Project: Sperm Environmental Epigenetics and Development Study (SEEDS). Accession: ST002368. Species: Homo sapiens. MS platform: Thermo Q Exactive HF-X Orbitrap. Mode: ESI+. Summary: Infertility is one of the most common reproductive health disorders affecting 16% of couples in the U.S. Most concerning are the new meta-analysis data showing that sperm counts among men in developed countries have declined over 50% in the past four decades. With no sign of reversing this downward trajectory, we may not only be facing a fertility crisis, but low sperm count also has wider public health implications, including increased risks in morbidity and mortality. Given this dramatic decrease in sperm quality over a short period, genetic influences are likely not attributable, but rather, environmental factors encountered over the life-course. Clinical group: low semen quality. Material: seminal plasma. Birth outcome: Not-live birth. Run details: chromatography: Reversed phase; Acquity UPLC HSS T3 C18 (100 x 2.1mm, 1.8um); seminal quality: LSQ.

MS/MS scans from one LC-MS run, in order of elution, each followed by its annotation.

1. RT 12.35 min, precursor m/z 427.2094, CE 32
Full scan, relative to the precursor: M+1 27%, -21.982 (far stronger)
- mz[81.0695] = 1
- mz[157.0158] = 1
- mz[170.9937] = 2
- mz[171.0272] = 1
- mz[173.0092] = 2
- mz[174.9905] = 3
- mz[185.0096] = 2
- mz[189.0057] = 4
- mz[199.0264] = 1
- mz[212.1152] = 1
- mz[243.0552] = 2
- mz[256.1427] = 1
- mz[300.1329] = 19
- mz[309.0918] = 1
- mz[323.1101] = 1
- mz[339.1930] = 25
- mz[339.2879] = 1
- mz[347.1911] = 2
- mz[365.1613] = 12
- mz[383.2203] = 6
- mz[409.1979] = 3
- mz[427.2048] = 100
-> Not annotated.

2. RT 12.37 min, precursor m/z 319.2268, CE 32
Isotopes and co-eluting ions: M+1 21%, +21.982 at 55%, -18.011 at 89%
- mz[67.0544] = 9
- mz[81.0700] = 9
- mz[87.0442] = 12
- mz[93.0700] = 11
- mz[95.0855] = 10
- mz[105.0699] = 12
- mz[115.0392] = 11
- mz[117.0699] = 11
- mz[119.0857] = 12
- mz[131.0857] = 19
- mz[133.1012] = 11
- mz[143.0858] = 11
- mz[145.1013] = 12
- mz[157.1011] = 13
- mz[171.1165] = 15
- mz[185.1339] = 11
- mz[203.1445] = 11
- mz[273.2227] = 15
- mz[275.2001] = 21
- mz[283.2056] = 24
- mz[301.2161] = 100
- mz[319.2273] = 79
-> Composition C20H31O3+; not identified further. Confidence 1.00.
Assigned peaks: 67.0544 C5H7+; 81.0700 C6H9+; 87.0442 C4H7O2+; 93.0700 C7H9+; 95.0855 C7H11+; 105.0699 C8H9+; 115.0392 C5H7O3+; 117.0699 C9H9+; 119.0857 C9H11+; 131.0857 C10H11+; 133.1012 C10H13+; 143.0858 C11H11+; 145.1013 C11H13+; 157.1011 C12H13+; 171.1165 C13H15+; 275.2001 C18H27O2+ (C2H4O lost); 283.2056 C20H27O+ (2 H2O lost); 301.2161 C20H29O2+ (H2O lost); 319.2273 C20H31O3+ (precursor)

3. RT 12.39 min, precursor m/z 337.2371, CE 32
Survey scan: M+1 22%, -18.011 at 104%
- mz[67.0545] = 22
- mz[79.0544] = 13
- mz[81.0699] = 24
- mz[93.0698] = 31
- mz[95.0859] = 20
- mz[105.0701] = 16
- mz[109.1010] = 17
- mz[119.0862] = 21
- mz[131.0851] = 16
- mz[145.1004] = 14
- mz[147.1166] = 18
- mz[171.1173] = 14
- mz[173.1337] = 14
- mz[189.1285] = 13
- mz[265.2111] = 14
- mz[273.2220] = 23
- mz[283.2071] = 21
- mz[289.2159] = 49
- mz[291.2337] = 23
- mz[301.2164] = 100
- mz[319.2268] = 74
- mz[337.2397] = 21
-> Composition C20H33O4+; not identified further. Confidence 1.00.
Assigned peaks: 67.0545 C5H7+; 79.0544 C6H7+; 81.0699 C6H9+; 93.0698 C7H9+; 95.0859 C7H11+; 105.0701 C8H9+; 109.1010 C8H13+; 119.0862 C9H11+; 131.0851 C10H11+; 145.1004 C11H13+; 147.1166 C11H15+; 171.1173 C13H15+; 189.1285 C13H17O+; 273.2220 C19H29O+ (CH2O2 + H2O lost); 289.2159 C19H29O2+ (CH4O2 lost); 301.2164 C20H29O2+ (2 H2O lost); 319.2268 C20H31O3+ (H2O lost); 337.2397 C20H33O4+ (precursor)

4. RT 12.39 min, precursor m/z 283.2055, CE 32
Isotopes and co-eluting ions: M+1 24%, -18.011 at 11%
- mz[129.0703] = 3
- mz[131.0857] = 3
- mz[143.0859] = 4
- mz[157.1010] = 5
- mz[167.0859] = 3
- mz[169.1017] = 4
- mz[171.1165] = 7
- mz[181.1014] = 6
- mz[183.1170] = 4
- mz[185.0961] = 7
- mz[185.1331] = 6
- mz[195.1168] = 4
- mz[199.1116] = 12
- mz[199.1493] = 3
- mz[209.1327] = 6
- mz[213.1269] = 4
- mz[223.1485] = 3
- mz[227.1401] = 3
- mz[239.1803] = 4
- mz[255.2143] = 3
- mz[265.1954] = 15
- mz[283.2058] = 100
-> Composition C20H27O+; not identified further. Confidence 1.00. May be an in-source fragment of 2.
Assigned peaks: 129.0703 C10H9+; 131.0857 C10H11+; 143.0859 C11H11+; 157.1010 C12H13+; 167.0859 C13H11+; 169.1017 C13H13+; 171.1165 C13H15+; 181.1014 C14H13+; 183.1170 C14H15+; 185.0961 C13H13O+ (C7H14 lost); 185.1331 C14H17+ (C6H10O lost); 195.1168 C15H15+ (C5H12O lost); 199.1116 C14H15O+ (C6H12 lost); 199.1493 C15H19+ (C5H8O lost); 209.1327 C16H17+ (C4H10O lost); 213.1269 C15H17O+ (C5H10 lost); 223.1485 C17H19+ (C3H8O lost); 239.1803 C18H23+ (C2H4O lost); 265.1954 C20H25+ (H2O lost); 283.2058 C20H27O+ (precursor)

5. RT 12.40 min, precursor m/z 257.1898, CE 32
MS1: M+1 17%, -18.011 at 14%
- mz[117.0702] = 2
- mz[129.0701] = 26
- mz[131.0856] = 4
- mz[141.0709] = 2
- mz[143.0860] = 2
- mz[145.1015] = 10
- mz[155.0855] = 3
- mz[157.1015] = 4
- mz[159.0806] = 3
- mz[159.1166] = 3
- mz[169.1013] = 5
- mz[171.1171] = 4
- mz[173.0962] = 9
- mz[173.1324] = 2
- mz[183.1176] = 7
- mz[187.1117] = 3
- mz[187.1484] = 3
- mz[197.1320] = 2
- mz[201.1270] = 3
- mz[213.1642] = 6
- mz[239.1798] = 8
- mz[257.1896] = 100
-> Composition C18H25O+; not identified further. Confidence 1.00.
Assigned peaks: 117.0702 C9H9+; 129.0701 C10H9+; 131.0856 C10H11+; 141.0709 C11H9+; 143.0860 C11H11+; 145.1015 C11H13+; 155.0855 C12H11+; 157.1015 C12H13+; 159.0806 C11H11O+ (C7H14 lost); 159.1166 C12H15+ (C6H10O lost); 169.1013 C13H13+ (C5H12O lost); 171.1171 C13H15+ (C5H10O lost); 173.0962 C12H13O+ (C6H12 lost); 173.1324 C13H17+ (C5H8O lost); 183.1176 C14H15+ (C4H10O lost); 187.1117 C13H15O+ (C5H10 lost); 187.1484 C14H19+ (C4H6O lost); 197.1320 C15H17+ (C3H8O lost); 201.1270 C14H17O+ (C4H8 lost); 213.1642 C16H21+ (C2H4O lost); 239.1798 C18H23+ (H2O lost); 257.1896 C18H25O+ (precursor)

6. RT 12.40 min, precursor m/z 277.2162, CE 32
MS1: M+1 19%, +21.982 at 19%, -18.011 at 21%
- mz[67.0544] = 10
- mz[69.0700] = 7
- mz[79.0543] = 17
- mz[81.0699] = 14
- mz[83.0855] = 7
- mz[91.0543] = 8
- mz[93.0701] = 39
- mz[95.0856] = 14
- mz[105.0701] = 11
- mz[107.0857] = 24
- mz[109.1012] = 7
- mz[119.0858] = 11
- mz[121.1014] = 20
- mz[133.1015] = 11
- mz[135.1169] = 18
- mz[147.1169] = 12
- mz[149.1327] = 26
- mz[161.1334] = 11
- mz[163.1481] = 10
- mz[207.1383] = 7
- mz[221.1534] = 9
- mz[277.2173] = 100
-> Composition C18H29O2+; not identified further. Confidence 1.00.
Assigned peaks: 67.0544 C5H7+; 69.0700 C5H9+; 79.0543 C6H7+; 81.0699 C6H9+; 83.0855 C6H11+; 91.0543 C7H7+; 93.0701 C7H9+; 95.0856 C7H11+; 105.0701 C8H9+; 107.0857 C8H11+; 109.1012 C8H13+; 119.0858 C9H11+; 121.1014 C9H13+; 133.1015 C10H13+; 135.1169 C10H15+; 147.1169 C11H15+; 149.1327 C11H17+; 161.1334 C12H17+; 163.1481 C12H19+; 207.1383 C13H19O2+ (C5H10 lost); 221.1534 C14H21O2+ (C4H8 lost); 277.2173 C18H29O2+ (precursor)

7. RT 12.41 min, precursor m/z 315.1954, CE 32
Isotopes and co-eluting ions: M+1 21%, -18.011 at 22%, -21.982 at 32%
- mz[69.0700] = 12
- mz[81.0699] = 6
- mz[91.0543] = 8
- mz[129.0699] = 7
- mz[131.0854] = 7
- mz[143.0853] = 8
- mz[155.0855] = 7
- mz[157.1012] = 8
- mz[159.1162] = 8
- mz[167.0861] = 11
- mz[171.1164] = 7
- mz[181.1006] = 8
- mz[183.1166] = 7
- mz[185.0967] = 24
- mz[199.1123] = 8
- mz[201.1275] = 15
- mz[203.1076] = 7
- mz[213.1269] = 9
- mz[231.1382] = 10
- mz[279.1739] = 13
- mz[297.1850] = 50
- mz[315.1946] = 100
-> Composition C20H27O3+; not identified further. Possibly formed in the source. Confidence 1.00.
Assigned peaks: 69.0700 C5H9+; 81.0699 C6H9+; 91.0543 C7H7+; 129.0699 C10H9+; 131.0854 C10H11+; 143.0853 C11H11+; 155.0855 C12H11+; 157.1012 C12H13+; 159.1162 C12H15+; 167.0861 C13H11+; 171.1164 C13H15+; 181.1006 C14H13+; 183.1166 C14H15+; 185.0967 C13H13O+; 199.1123 C14H15O+; 201.1275 C14H17O+; 203.1076 C13H15O2+; 213.1269 C15H17O+; 231.1382 C15H19O2+ (C5H8O lost); 279.1739 C20H23O+ (2 H2O lost); 297.1850 C20H25O2+ (H2O lost); 315.1946 C20H27O3+ (precursor)

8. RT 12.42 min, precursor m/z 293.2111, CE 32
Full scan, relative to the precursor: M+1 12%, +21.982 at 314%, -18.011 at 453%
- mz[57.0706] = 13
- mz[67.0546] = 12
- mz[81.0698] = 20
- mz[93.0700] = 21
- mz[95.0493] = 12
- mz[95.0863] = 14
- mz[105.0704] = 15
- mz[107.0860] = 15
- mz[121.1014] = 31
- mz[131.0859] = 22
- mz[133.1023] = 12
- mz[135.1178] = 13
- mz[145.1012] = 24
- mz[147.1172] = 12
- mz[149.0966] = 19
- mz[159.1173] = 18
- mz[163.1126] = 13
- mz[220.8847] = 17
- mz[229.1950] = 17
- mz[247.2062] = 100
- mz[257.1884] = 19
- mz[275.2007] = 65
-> Composition C18H29O3+; not identified further. Confidence 1.00.
Assigned peaks: 57.0706 C4H9+; 67.0546 C5H7+; 81.0698 C6H9+; 93.0700 C7H9+; 95.0493 C6H7O+; 95.0863 C7H11+; 105.0704 C8H9+; 107.0860 C8H11+; 121.1014 C9H13+; 131.0859 C10H11+; 133.1023 C10H13+; 135.1178 C10H15+; 145.1012 C11H13+; 147.1172 C11H15+; 149.0966 C10H13O+; 159.1173 C12H15+; 163.1126 C11H15O+; 229.1950 C17H25+ (CH2O2 + H2O lost); 247.2062 C17H27O+ (CH2O2 lost); 275.2007 C18H27O2+ (H2O lost)

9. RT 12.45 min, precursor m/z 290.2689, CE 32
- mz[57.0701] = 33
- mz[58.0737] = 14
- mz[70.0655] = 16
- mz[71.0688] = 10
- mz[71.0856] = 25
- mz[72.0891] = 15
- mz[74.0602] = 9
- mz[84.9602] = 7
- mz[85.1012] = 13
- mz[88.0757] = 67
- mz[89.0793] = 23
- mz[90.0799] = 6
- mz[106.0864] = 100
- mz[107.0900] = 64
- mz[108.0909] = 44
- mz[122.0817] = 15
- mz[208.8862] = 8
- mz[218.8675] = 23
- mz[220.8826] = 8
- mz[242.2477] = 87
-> Composition C16H36NO3+; not identified further. Confidence 0.96.
Assigned peaks: 57.0701 C4H9+; 70.0655 C4H8N+; 71.0856 C5H11+; 74.0602 C3H8NO+; 85.1012 C6H13+; 88.0757 C4H10NO+; 106.0864 C4H12NO2+; 122.0817 C4H12NO3+; 242.2477 C15H32NO+ (CH4O2 lost)
Ranked candidates for C16H36NO3 [M]+: 12% dodecyl-hydroxy-bis(2-hydroxyethyl)azanium, CCCCCCCCCCCC[N+](O)(CCO)CCO; 88% not listed

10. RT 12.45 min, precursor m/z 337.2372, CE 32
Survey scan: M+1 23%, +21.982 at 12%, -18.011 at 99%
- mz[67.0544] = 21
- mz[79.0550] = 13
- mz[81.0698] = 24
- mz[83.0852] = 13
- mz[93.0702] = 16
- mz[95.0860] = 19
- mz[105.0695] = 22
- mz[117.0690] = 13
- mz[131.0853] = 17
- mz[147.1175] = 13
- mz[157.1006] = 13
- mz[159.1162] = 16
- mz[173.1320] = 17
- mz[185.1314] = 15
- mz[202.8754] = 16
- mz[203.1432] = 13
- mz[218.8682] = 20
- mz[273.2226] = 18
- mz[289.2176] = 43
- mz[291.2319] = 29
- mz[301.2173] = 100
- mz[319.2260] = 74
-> Composition C20H33O4+; not identified further. Confidence 1.00.
Assigned peaks: 67.0544 C5H7+; 79.0550 C6H7+; 81.0698 C6H9+; 83.0852 C6H11+; 93.0702 C7H9+; 95.0860 C7H11+; 105.0695 C8H9+; 117.0690 C9H9+; 131.0853 C10H11+; 147.1175 C11H15+; 157.1006 C12H13+; 159.1162 C12H15+; 173.1320 C13H17+; 203.1432 C14H19O+; 273.2226 C19H29O+ (CH2O2 + H2O lost); 291.2319 C19H31O2+ (CH2O2 lost); 301.2173 C20H29O2+ (2 H2O lost); 319.2260 C20H31O3+ (H2O lost)

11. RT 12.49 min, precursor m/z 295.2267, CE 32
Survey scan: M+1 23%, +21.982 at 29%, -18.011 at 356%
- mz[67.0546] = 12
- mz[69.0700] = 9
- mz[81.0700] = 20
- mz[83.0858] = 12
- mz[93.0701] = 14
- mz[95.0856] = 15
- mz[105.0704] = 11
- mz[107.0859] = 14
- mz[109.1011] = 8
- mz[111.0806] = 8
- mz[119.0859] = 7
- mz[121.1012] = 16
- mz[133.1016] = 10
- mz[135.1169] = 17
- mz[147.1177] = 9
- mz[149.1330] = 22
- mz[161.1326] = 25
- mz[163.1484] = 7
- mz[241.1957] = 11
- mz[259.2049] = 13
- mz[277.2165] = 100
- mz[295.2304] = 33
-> Composition C18H31O3+; not identified further. Confidence 1.00.
Assigned peaks: 67.0546 C5H7+; 69.0700 C5H9+; 81.0700 C6H9+; 83.0858 C6H11+; 93.0701 C7H9+; 95.0856 C7H11+; 105.0704 C8H9+; 107.0859 C8H11+; 109.1011 C8H13+; 111.0806 C7H11O+; 119.0859 C9H11+; 121.1012 C9H13+; 133.1016 C10H13+; 135.1169 C10H15+; 147.1177 C11H15+; 149.1330 C11H17+; 161.1326 C12H17+; 163.1484 C12H19+; 241.1957 C18H25+ (3 H2O lost); 277.2165 C18H29O2+ (H2O lost); 295.2304 C18H31O3+ (precursor)

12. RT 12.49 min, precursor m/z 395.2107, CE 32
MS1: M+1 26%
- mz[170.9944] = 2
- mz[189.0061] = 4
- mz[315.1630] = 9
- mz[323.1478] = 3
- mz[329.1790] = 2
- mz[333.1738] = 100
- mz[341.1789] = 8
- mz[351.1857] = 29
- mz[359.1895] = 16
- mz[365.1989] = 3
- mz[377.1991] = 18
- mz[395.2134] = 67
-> No annotation.

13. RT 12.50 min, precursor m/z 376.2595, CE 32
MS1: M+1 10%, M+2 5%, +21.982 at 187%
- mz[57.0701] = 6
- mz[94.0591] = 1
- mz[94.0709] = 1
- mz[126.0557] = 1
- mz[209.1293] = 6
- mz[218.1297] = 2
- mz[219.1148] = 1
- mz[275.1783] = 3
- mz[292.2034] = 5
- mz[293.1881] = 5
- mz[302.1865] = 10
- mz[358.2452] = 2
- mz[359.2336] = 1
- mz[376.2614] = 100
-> Composition C21H34N3O3+; not identified further. Confidence 0.93.
Assigned peaks: 57.0701 C4H9+; 126.0557 C6H8NO2+; 209.1293 C11H17N2O2+; 218.1297 C12H16N3O+; 292.2034 C18H28O3+•; 293.1881 C19H23N3+•; 302.1865 C17H24N3O2+ (C4H10O lost); 359.2336 C21H31N2O3+ (NH3 lost); 376.2614 C21H34N3O3+ (precursor)

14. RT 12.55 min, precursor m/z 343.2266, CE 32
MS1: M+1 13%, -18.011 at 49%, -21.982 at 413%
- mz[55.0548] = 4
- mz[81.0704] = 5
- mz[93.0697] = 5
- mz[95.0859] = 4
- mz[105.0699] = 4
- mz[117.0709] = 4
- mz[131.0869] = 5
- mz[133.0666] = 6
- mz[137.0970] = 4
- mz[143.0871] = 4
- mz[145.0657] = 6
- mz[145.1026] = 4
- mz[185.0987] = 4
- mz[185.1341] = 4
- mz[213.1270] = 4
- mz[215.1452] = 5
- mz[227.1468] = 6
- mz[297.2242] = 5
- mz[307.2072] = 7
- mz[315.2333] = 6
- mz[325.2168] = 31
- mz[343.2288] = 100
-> Composition C22H31O3+; not identified further. Confidence 0.99.
Assigned peaks: 55.0548 C4H7+; 81.0704 C6H9+; 93.0697 C7H9+; 95.0859 C7H11+; 105.0699 C8H9+; 117.0709 C9H9+; 137.0970 C9H13O+; 145.0657 C10H9O+; 213.1270 C15H17O+; 315.2333 C21H31O2+ (CO lost); 325.2168 C22H29O2+ (H2O lost); 343.2288 C22H31O3+ (precursor)
Ranked candidates: 10% Iloprost, CC#CCC(C)C(O)C=CC1C(O)CC2CC(=CCCCC(=O)O)CC21 as [M+H-H2O]+; 5% CC12CCC3C(CC(O)C45CC4CCC35C)C1CCC21C=CC(=O)O1 as [M+H]+; 5% CC12CCC(O)CC1=CCC1C2CCC2(C)C1CCC21C=CC(=O)O1 as [M+H]+; 80% not listed

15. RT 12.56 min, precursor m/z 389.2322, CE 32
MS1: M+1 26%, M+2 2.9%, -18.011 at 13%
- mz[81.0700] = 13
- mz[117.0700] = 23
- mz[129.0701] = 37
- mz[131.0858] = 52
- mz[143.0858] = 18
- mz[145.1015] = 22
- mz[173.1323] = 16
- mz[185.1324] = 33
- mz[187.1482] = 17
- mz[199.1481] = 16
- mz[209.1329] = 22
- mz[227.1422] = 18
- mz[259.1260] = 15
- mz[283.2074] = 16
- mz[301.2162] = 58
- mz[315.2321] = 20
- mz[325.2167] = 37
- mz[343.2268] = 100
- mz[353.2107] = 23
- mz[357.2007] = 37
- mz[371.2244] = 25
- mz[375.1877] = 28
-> No confident match or formula.

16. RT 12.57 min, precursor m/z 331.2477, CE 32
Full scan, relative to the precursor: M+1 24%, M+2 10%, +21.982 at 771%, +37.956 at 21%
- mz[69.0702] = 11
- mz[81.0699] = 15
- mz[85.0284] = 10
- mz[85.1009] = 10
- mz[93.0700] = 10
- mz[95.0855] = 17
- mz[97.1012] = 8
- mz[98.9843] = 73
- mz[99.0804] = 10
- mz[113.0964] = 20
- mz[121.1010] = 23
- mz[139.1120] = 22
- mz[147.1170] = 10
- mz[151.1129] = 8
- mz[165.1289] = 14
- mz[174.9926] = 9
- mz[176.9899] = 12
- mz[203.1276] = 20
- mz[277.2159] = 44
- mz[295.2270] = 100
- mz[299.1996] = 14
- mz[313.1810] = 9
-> Likely formula C18H34O5 ([M+H]+, ion C18H35O5+). Confidence 0.94.
Assigned peaks: 69.0702 C5H9+; 81.0699 C6H9+; 85.0284 C4H5O2+; 85.1009 C6H13+; 93.0700 C7H9+; 95.0855 C7H11+; 97.1012 C7H13+; 99.0804 C6H11O+; 113.0964 C7H13O+; 121.1010 C9H13+; 139.1120 C9H15O+; 147.1170 C11H15+; 203.1276 C10H19O4+; 277.2159 C18H29O2+ (3 H2O lost); 295.2270 C18H31O3+ (2 H2O lost)

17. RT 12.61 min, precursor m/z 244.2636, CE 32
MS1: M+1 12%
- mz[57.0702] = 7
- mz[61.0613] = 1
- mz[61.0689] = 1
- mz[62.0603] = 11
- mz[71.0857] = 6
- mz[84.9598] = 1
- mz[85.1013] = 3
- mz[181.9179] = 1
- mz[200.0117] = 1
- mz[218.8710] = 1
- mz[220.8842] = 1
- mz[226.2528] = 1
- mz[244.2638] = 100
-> Likely formula C15H33NO ([M+H]+, ion C15H34NO+). Confidence 0.98.
Assigned peaks: 57.0702 C4H9+; 62.0603 C2H8NO+; 71.0857 C5H11+; 85.1013 C6H13+; 226.2528 C15H32N+ (H2O lost); 244.2638 C15H34NO+ (precursor)
Ranked candidates for C15H33NO [M+H]+: 16% 2-(tridecan-2-ylamino)ethanol, CCCCCCCCCCCC(C)NCCO; 84% not listed

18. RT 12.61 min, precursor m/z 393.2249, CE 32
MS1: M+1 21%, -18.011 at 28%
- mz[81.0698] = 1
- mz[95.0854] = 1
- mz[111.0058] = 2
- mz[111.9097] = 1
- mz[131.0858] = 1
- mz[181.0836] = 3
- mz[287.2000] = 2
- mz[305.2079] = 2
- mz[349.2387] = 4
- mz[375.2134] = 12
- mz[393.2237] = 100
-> Likely formula C20H34O6 ([M+Na]+, ion C20H34NaO6+). Confidence 0.98.
Assigned peaks: 81.0698 C6H9+; 95.0854 C7H11+; 111.0058 C3H4NaO3+; 131.0858 C10H11+; 181.0836 C8H14NaO3+; 287.2000 C19H27O2+; 305.2079 C17H30NaO3+ (C3H4O3 lost); 375.2134 C20H32NaO5+ (H2O lost); 393.2237 C20H34NaO6+ (precursor)
Ranked candidates for C20H34O6 [M+Na]+: 19% CC1CCCC2(C)OC2CCOC(=O)CC(O)C(C)(C)C(=O)C(C)C1O; 15% Platenolide II, CCC1CC(C)C(O)C=CC=CCC(C)OC(=O)CC(O)C(OC)C1O; 9% CC1CC2OC2(C)CCCC(C)C(O)CC(=O)C(C)(C)C(O)CC(=O)O1; 57% not listed

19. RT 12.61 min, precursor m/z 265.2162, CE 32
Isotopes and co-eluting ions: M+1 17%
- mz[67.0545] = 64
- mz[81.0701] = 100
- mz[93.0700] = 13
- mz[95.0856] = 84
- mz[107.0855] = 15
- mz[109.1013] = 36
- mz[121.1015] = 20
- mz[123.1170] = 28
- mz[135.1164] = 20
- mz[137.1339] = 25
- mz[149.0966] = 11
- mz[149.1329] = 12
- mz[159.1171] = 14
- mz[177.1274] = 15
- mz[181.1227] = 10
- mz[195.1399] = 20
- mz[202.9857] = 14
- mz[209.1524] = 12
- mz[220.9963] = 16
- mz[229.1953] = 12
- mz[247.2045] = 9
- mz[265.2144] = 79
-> No confident match or formula.

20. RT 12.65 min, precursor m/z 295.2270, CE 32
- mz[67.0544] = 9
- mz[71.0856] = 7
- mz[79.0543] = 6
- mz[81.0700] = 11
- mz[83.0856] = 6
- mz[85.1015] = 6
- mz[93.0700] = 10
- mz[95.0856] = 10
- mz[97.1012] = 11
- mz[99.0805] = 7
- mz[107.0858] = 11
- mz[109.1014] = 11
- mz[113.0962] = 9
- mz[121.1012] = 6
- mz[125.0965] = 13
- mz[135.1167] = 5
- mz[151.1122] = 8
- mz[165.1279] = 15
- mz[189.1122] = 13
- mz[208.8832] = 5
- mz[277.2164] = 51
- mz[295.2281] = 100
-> Composition C18H31O3+; not identified further. Confidence 1.00.
Assigned peaks: 67.0544 C5H7+; 71.0856 C5H11+; 79.0543 C6H7+; 81.0700 C6H9+; 83.0856 C6H11+; 85.1015 C6H13+; 93.0700 C7H9+; 95.0856 C7H11+; 97.1012 C7H13+; 99.0805 C6H11O+; 107.0858 C8H11+; 109.1014 C8H13+; 113.0962 C7H13O+; 121.1012 C9H13+; 125.0965 C8H13O+; 135.1167 C10H15+; 151.1122 C10H15O+; 165.1279 C11H17O+; 277.2164 C18H29O2+ (H2O lost); 295.2281 C18H31O3+ (precursor)

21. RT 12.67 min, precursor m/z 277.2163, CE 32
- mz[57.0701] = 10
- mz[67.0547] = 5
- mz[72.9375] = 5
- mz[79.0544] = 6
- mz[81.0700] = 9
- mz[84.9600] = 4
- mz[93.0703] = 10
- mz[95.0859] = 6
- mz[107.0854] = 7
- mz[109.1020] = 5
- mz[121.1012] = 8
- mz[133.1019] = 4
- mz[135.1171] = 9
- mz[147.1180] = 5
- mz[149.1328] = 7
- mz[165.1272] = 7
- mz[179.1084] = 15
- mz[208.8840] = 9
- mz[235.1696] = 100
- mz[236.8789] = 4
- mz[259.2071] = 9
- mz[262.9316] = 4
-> Composition C18H29O2+; not identified further. Confidence 1.00.
Assigned peaks: 57.0701 C4H9+; 67.0547 C5H7+; 79.0544 C6H7+; 81.0700 C6H9+; 93.0703 C7H9+; 95.0859 C7H11+; 107.0854 C8H11+; 109.1020 C8H13+; 121.1012 C9H13+; 133.1019 C10H13+; 135.1171 C10H15+; 147.1180 C11H15+; 149.1328 C11H17+; 165.1272 C11H17O+; 235.1696 C15H23O2+ (C3H6 lost)

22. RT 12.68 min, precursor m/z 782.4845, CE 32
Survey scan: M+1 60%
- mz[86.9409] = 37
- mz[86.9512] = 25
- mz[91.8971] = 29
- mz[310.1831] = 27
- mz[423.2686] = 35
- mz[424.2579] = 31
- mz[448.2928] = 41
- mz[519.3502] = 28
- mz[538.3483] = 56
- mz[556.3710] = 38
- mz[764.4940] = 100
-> No annotation.

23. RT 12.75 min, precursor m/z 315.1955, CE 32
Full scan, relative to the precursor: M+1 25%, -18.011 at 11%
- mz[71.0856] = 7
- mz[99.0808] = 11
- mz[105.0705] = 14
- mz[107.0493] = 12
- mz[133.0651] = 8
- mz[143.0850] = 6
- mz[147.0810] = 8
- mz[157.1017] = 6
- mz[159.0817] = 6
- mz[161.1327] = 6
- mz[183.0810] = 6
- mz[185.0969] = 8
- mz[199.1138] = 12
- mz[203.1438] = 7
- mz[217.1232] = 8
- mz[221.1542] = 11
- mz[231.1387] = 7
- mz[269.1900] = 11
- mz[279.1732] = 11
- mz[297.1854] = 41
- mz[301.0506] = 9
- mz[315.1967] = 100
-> Composition C20H27O3+; not identified further. Confidence 1.00.
Assigned peaks: 71.0856 C5H11+; 99.0808 C6H11O+; 105.0705 C8H9+; 107.0493 C7H7O+; 133.0651 C9H9O+; 143.0850 C11H11+; 147.0810 C10H11O+; 157.1017 C12H13+; 161.1327 C12H17+; 183.0810 C13H11O+; 185.0969 C13H13O+; 203.1438 C14H19O+; 217.1232 C14H17O2+ (C6H10O lost); 221.1542 C14H21O2+ (C6H6O lost); 231.1387 C15H19O2+ (C5H8O lost); 269.1900 C19H25O+ (CH2O2 lost); 297.1854 C20H25O2+ (H2O lost); 315.1967 C20H27O3+ (precursor)

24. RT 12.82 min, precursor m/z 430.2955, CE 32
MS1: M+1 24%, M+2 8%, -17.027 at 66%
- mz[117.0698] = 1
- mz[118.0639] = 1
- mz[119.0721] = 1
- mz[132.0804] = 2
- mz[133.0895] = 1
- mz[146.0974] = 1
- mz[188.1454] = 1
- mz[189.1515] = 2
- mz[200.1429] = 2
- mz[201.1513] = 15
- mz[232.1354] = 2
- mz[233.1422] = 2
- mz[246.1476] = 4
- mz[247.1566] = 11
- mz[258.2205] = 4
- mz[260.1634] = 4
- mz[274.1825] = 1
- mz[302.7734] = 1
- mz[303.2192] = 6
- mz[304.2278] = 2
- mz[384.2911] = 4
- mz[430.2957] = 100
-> Composition C26H40NO4+; not identified further. Confidence 0.95.
Assigned peaks: 117.0698 C9H9+; 132.0804 C9H10N+; 146.0974 C10H12N+; 189.1515 C13H19N+•; 200.1429 C14H18N+; 201.1513 C14H19N+•; 233.1422 C14H19NO2+•; 247.1566 C15H21NO2+•; 303.2192 C19H29NO2+•; 304.2278 C19H30NO2+; 384.2911 C25H38NO2+ (CH2O2 lost); 430.2957 C26H40NO4+ (precursor)

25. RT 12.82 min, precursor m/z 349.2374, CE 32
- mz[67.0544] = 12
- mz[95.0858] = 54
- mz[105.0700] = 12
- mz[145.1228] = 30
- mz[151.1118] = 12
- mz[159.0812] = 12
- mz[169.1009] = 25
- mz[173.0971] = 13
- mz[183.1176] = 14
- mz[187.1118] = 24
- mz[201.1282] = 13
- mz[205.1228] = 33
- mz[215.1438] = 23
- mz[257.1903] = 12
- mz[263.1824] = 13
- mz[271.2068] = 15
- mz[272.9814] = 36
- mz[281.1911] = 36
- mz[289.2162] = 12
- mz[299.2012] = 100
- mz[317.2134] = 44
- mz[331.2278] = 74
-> Composition C21H33O4+; not identified further. Confidence 1.00.
Assigned peaks: 67.0544 C5H7+; 95.0858 C7H11+; 105.0700 C8H9+; 145.1228 C8H17O2+; 151.1118 C10H15O+; 159.0812 C11H11O+; 169.1009 C13H13+; 173.0971 C12H13O+; 183.1176 C14H15+; 187.1118 C13H15O+; 201.1282 C14H17O+; 205.1228 C13H17O2+; 215.1438 C15H19O+; 257.1903 C18H25O+ (C3H8O3 lost); 271.2068 C19H27O+ (C2H6O3 lost); 281.1911 C20H25O+ (CH8O3 lost); 289.2162 C19H29O2+ (C2H4O2 lost); 299.2012 C20H27O2+ (CH6O2 lost); 331.2278 C21H31O3+ (H2O lost)
